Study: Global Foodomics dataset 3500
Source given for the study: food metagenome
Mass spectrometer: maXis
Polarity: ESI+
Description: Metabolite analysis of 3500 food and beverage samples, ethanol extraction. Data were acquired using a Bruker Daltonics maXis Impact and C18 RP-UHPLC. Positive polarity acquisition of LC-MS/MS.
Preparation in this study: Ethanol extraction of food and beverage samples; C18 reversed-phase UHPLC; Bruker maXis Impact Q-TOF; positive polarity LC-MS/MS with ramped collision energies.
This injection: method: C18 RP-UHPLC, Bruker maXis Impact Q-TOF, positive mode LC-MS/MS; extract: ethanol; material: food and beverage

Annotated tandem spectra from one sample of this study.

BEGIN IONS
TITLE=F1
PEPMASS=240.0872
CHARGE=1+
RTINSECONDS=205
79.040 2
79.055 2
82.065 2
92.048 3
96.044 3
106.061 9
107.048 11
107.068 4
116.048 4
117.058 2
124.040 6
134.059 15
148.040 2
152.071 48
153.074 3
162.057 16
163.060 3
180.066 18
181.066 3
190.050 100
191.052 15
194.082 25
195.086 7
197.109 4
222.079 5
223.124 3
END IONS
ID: Ion C11H14NO5+, likely [M+H]+ of C11H13NO5; structure open.
Assigned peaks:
194.082 = C10H12NO3+ loss of CH2O2
190.050 = C10H8NO3+ loss of CH6O2
180.066 = C9H10NO3+ loss of C2H4O2
152.071 = C8H10NO2+ loss of C3H4O3
124.040 = C6H6NO2+
107.048 = C7H7O+
Candidates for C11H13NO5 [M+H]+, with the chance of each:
monocillinol B, C=C1OC2C=C(C(=O)OC)CC(O)C2NC1=O: 29%
not listed: 71%

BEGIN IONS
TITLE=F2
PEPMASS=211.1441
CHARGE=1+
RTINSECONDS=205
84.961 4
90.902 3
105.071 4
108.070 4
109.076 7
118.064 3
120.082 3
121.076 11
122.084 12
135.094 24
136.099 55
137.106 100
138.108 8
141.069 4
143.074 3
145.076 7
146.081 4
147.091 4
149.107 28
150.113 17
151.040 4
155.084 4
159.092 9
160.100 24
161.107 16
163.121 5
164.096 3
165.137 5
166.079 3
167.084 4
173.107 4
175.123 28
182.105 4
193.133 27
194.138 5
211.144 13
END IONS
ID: Ion C11H19N2O2+, likely [M+H]+ of C11H18N2O2; structure open. Class: Diazines.
Assigned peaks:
211.144 = C11H19N2O2+ precursor
193.133 = C11H17N2O+ loss of H2O
175.123 = C11H15N2+ loss of 2 H2O
161.107 = C10H13N2+ loss of CH6O2
160.100 = C10H12N2+•
159.092 = C10H11N2+ loss of CH8O2
149.107 = C9H13N2+ loss of C2H6O2
145.076 = C9H9N2+ loss of C2H10O2
137.106 = C8H13N2+ loss of C3H6O2
136.099 = C8H12N2+•
122.084 = C7H10N2+•
121.076 = C7H9N2+ loss of C4H10O2
109.076 = C6H9N2+
105.071 = C8H9+

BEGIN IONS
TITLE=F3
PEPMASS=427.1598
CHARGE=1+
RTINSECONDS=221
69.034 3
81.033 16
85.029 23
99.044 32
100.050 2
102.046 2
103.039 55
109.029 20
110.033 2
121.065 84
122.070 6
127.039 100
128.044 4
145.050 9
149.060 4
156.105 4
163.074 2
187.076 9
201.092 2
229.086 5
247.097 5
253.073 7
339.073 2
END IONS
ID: Composition C20H27O10+; not identified further.
Assigned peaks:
247.097 = C14H15O4+
229.086 = C14H13O3+
187.076 = C12H11O2+
145.050 = C6H9O4+
127.039 = C6H7O3+
121.065 = C8H9O+
109.029 = C6H5O2+
103.039 = C4H7O3+
99.044 = C5H7O2+
85.029 = C4H5O2+
81.033 = C5H5O+
Candidates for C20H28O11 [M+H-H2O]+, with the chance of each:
CC(O)(CC(=O)O)CC(=O)OCC1OC(Oc2ccc(CCO)cc2)C(O)C(O)C1O: 21%
not listed: 79%

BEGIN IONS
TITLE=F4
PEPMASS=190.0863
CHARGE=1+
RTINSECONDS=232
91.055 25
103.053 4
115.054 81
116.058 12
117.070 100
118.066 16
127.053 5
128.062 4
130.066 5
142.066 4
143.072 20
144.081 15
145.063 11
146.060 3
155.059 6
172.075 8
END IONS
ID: Ion C11H12NO2+, likely [M+H]+ of C11H11NO2; structure open.
Assigned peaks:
172.075 = C11H10NO+ loss of H2O
144.081 = C10H10N+ loss of CH2O2
143.072 = C10H9N+•
130.066 = C9H8N+ loss of C2H4O2
117.070 = C9H9+ loss of C2H3NO2
115.054 = C9H7+ loss of C2H5NO2
91.055 = C7H7+ loss of C4H5NO2

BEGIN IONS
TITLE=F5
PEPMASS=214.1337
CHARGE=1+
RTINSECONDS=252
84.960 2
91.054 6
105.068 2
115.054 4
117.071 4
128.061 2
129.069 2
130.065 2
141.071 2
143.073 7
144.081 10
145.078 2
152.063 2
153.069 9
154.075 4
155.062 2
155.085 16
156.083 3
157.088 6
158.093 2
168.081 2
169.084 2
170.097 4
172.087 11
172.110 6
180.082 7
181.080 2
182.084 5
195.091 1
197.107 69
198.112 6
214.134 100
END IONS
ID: Ion C13H16N3+, likely [M+H]+ of C13H15N3; structure open.
Assigned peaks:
214.134 = C13H16N3+ precursor
197.107 = C13H13N2+ loss of NH3
172.087 = C10H10N3+ loss of C3H6
170.097 = C12H12N+ loss of CH4N2
155.085 = C12H11+ loss of CH5N3
144.081 = C10H10N+ loss of C3H6N2
143.073 = C10H9N+•
117.071 = C9H9+ loss of C4H7N3
115.054 = C9H7+ loss of C4H9N3
91.054 = C7H7+

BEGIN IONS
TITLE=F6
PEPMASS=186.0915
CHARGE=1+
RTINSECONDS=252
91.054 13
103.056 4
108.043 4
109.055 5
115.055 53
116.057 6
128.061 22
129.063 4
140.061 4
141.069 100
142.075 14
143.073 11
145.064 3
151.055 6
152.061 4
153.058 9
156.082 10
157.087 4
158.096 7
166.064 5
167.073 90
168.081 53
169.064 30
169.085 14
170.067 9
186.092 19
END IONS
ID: Ion C12H12NO+, likely [M+H]+ of C12H11NO; structure open.
Assigned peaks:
186.092 = C12H12NO+ precursor
169.064 = C12H9O+ loss of NH3
168.081 = C12H10N+ loss of H2O
167.073 = C12H9N+•
158.096 = C11H12N+ loss of CO
151.055 = C12H7+ loss of H2O + NH3
141.069 = C11H9+ loss of CH3NO
128.061 = C10H8+•
115.055 = C9H7+ loss of C3H5NO
91.054 = C7H7+ loss of C5H5NO

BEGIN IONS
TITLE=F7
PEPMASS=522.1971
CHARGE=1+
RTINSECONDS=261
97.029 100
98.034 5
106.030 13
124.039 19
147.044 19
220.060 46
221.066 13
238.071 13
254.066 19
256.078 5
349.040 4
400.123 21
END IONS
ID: Ion C25H32NO11+, likely [M+H]+ of C25H31NO11; structure open. Class: Organooxygen compounds.
Assigned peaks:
400.123 = C17H22NO10+
254.066 = C11H12NO6+
238.071 = C11H12NO5+
220.060 = C11H10NO4+
147.044 = C9H7O2+
124.039 = C6H6NO2+
97.029 = C5H5O2+
Candidates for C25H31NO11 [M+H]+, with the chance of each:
O=C(OCC1(O)COC(OC2C(OCCc3ccccc3)OC(CO)C(O)C2O)C1O)c1cccnc1 (in silico): 17%
not listed: 83%

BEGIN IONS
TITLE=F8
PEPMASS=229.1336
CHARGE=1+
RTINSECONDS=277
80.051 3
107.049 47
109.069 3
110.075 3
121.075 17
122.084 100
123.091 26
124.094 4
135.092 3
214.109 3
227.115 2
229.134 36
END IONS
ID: Ion C14H17N2O+, likely [M+H]+ of C14H16N2O; structure open.
Assigned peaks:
229.134 = C14H17N2O+ precursor
123.091 = C7H11N2+
122.084 = C7H10N2+•
107.049 = C7H7O+

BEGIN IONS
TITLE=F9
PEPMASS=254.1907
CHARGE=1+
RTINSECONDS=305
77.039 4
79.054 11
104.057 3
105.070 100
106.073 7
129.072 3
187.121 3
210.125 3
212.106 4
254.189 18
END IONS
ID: Composition C18H24N+; not identified further.
Assigned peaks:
254.189 = C18H24N+ precursor
105.070 = C8H9+
79.054 = C6H7+

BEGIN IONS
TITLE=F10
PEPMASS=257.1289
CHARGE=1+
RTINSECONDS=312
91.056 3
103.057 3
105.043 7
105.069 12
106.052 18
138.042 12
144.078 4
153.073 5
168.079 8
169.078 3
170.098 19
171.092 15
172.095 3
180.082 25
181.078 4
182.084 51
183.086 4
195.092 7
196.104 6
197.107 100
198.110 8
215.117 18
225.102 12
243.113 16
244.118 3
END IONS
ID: Composition C15H17N2O2+; not identified further.
Assigned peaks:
243.113 = C14H15N2O2+ loss of CH2
225.102 = C14H13N2O+ loss of CH4O
215.117 = C13H15N2O+ loss of C2H2O
197.107 = C13H13N2+ loss of C2H4O2
195.092 = C13H11N2+ loss of C2H6O2
182.084 = C12H10N2+•
180.082 = C13H10N+ loss of C2H7NO2
171.092 = C11H11N2+ loss of C4H6O2
138.042 = C6H6N2O2+•
106.052 = C6H6N2+•

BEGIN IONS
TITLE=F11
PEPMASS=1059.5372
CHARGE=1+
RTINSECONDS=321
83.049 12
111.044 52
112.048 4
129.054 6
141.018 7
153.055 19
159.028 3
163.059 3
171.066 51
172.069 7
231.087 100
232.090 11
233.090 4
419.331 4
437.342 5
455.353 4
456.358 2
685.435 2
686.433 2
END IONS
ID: Composition C52H83O22+; not identified further. Class: Prenol lipids.
Assigned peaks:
437.342 = C30H45O2+
231.087 = C10H15O6+
171.066 = C8H11O4+
153.055 = C8H9O3+
141.018 = C6H5O4+
129.054 = C6H9O3+
111.044 = C6H7O2+
83.049 = C5H7O+

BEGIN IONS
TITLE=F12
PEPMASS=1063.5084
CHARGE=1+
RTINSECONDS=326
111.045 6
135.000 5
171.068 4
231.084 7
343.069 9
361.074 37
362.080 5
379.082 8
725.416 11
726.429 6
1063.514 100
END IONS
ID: Ion C52H80NaO21+, likely [M+Na]+ of C52H80O21; structure open.
Assigned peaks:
1063.514 = C52H80NaO21+ precursor
725.416 = C31H65O18+
361.074 = C12H18NaO11+
231.084 = C8H16NaO6+
111.045 = C6H7O2+

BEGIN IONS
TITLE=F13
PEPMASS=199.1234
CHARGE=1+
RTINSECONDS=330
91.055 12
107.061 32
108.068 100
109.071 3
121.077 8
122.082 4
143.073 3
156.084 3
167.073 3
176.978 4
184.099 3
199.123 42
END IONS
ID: Ion C13H15N2+, likely [M+H]+ of C13H14N2; structure open.
Assigned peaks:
199.123 = C13H15N2+ precursor
121.077 = C7H9N2+ loss of C6H6
108.068 = C6H8N2+•
107.061 = C6H7N2+ loss of C7H8
91.055 = C7H7+

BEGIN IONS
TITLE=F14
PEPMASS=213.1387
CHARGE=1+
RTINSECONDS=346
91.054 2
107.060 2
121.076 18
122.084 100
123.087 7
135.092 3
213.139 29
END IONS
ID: Ion C14H17N2+, likely [M+H]+ of C14H16N2; structure open.
Assigned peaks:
213.139 = C14H17N2+ precursor
122.084 = C7H10N2+•
121.076 = C7H9N2+ loss of C7H8
Candidates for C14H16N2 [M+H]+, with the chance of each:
3,5-dimethyl-2-(2-phenylethyl)pyrazine, Cc1cnc(CCc2ccccc2)c(C)n1: 9%
2,5-dimethyl-3-(2-phenylethyl)pyrazine, Cc1cnc(C)c(CCc2ccccc2)n1 (in silico): 3%
not listed: 88%

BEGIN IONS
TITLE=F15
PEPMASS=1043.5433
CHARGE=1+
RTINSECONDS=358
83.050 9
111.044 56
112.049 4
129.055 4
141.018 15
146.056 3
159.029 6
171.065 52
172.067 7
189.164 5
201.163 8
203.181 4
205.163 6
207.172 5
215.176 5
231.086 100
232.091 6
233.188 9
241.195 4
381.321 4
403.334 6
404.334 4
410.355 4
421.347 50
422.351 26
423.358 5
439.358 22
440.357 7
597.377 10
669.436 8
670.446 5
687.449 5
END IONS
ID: Ion C52H83O21+, likely [M+H]+ of C52H82O21; structure open. Class: Prenol lipids.
Assigned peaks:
687.449 = C40H63O9+
669.436 = C40H61O8+
597.377 = C36H53O7+
439.358 = C30H47O2+
421.347 = C30H45O+
231.086 = C10H15O6+
201.163 = C15H21+
189.164 = C14H21+
171.065 = C8H11O4+
159.029 = C6H7O5+
141.018 = C6H5O4+
111.044 = C6H7O2+
83.050 = C5H7O+

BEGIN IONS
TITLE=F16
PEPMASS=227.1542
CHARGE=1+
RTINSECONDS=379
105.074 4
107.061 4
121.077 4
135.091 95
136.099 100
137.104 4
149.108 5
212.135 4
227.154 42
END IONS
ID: Ion C15H19N2+, likely [M+H]+ of C15H18N2; structure open.
Assigned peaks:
227.154 = C15H19N2+ precursor
149.108 = C9H13N2+ loss of C6H6
136.099 = C8H12N2+•
135.091 = C8H11N2+ loss of C7H8
107.061 = C6H7N2+
Candidates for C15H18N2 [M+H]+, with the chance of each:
2,3,5-trimethyl-6-(2-phenylethyl)pyrazine, Cc1nc(C)c(CCc2ccccc2)nc1C: 35%
not listed: 65%

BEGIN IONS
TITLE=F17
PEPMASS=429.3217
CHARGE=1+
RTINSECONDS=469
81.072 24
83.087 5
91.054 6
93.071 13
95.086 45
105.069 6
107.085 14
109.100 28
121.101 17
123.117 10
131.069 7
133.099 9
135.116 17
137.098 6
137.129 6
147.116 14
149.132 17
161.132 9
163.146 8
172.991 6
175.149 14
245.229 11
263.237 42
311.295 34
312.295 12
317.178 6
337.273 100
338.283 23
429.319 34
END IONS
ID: Ion C24H45O6+, likely [M+H]+ of C24H44O6; structure open.
Assigned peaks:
429.319 = C24H45O6+ precursor
337.273 = C21H37O3+ loss of C3H8O3
311.295 = C20H39O2+
263.237 = C18H31O+
175.149 = C13H19+
161.132 = C12H17+
149.132 = C11H17+
135.116 = C10H15+
123.117 = C9H15+
121.101 = C9H13+
107.085 = C8H11+
105.069 = C8H9+
95.086 = C7H11+
91.054 = C7H7+
Candidates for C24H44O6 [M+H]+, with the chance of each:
CCCCCC=CCC=CCCCCCCCC(=O)OCC(O)COCC(O)CO (in silico): 17%
CCCCCC=CCC=CCCCCCCCC(=O)OCC(CO)OCC(O)CO: 11%
not listed: 72%

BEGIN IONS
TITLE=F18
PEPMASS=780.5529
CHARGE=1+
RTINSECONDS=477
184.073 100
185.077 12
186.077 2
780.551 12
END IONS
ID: Ion C44H79NO8P+, likely [M+H]+ of C44H78NO8P; structure open. Class: Glycerophospholipids.
Assigned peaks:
780.551 = C44H79NO8P+ precursor
184.073 = C5H15NO4P+

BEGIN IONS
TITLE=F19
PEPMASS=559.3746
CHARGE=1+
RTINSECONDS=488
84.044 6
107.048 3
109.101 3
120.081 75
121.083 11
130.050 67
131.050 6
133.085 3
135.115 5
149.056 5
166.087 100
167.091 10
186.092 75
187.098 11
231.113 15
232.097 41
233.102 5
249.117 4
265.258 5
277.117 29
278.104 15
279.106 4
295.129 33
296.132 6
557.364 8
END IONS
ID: Ion C32H51N2O6+, likely [M+H]+ of C32H50N2O6; structure open. Class: Carboxylic acids and derivatives.
Assigned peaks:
295.129 = C14H19N2O5+
232.097 = C13H14NO3+
231.113 = C13H15N2O2+
186.092 = C12H12NO+
166.087 = C9H12NO2+
149.056 = C4H9N2O4+
131.050 = C9H7O+
130.050 = C5H8NO3+
120.081 = C8H10N+
84.044 = C4H6NO+
Candidates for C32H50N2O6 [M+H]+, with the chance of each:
CCCCCCCCC=CCCCCCCCC(=O)NC(CCC(=O)NC(Cc1ccccc1)C(=O)O)C(=O)O (in silico): 22%
not listed: 78%

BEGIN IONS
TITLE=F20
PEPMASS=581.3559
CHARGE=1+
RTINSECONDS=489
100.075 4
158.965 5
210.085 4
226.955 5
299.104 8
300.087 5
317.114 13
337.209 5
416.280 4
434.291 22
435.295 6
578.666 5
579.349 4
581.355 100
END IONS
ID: Ion C32H50N2NaO6+, likely [M+Na]+ of C32H50N2O6; structure open. Class: Carboxylic acids and derivatives. Another ion of the same compound would help confirm this.
Assigned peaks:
434.291 = C25H40NO5+
416.280 = C25H38NO4+
337.209 = C16H30N2NaO4+
300.087 = C16H14NO5+
100.075 = C5H10NO+

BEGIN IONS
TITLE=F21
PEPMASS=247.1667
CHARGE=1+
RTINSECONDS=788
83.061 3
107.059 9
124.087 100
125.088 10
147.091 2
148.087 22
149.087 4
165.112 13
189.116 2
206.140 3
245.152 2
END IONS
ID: Composition C12H19N6+; not identified further. Another ion of the same compound would help confirm this.
Assigned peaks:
148.087 = C8H10N3+ loss of C4H9N3
124.087 = C6H10N3+
